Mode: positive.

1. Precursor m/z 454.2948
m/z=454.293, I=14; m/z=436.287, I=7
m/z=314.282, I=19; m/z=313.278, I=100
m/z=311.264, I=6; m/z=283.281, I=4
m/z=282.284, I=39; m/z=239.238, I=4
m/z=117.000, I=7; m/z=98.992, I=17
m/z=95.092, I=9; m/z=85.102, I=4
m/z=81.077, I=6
Level 3: LPE 16:0 | C21H44NO7P | [M+H]+. Eluted at 3.0 min.
Fragment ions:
  454.293: C21H45NO7P+ precursor
  436.287: C21H43NO6P+
  313.278: C19H37O3+
  239.238: C16H31O+
  85.102: C6H13+

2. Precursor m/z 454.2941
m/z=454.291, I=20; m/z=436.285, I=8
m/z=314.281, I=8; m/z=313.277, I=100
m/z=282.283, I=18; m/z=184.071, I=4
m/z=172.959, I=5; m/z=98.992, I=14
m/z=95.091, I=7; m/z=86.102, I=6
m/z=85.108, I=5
LPE 16:0, C21H44NO7P, [M+H]+; lysophosphatidylethanolamine by its class-specific fragments. Eluted at 3.0 min.
Fragment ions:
  454.291: C21H45NO7P+ precursor
  436.285: C21H43NO6P+
  313.277: C19H37O3+
  282.283: C18H36NO+

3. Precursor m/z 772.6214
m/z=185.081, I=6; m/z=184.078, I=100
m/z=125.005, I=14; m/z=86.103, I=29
[M+H]+ of PC O-36:2, C44H86NO7P. Confidence 0.91. Eluted at 3.5 min.
Fragment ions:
  184.078: C12H10NO+

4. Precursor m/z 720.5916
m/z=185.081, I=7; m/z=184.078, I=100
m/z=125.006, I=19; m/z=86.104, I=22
[M+H]+ of PC O-32:0, C40H82NO7P. Confidence 0.90. Eluted at 4.1 min.
Fragment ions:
  184.078: C12H10NO+

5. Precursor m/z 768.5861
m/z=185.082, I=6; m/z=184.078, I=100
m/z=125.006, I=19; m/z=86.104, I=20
The ion is C44H83NO7P+. Likely class: Glycerophospholipids. Confidence 0.96. Eluted at 4.3 min.
Fragment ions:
  184.078: C12H10NO+

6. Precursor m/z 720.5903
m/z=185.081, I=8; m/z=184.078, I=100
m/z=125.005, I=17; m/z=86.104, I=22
[M+H]+ of PC O-32:0, C40H82NO7P. Confidence 0.90. Eluted at 4.4 min.
Fragment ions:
  184.078: C12H10NO+

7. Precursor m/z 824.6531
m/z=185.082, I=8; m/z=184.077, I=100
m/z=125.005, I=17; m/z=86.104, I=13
[M+H]+ of PC O-40:4, C48H90NO7P. Confidence 0.91. Eluted at 4.7 min.
Fragment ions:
  184.077: C12H10NO+

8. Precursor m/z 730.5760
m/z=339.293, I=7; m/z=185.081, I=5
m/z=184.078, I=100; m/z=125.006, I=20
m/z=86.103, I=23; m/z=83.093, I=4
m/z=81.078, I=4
Best ion formula, uncertain: C41H81NO7P+. Eluted at 6.2 min.
Fragment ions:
  339.293: C21H39O3+
  184.078: C12H10NO+

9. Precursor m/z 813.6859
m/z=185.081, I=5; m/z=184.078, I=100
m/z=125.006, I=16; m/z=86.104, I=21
[M+H]+ of SM 42:2;O2, C47H93N2O6P. Confidence 0.95. Eluted at 8.7 min.

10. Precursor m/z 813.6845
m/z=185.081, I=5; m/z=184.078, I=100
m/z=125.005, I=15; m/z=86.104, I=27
Ion C47H94N2O6P+, likely [M+H]+ of C47H93N2O6P; structure open. Likely class: Sphingolipids. Confidence 0.94. Eluted at 8.7 min.
Fragment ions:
  184.078: C12H10NO+

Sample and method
Organism: Mus musculus
Acquired on: impact
Extract: organic (dichloromethane:methanol 3:1)
Material: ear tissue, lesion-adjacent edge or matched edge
Time: 8 weeks post-infection
Treatment: Leishmania major infection
Study: Leishmania major ear infection Apr 2017
MassIVE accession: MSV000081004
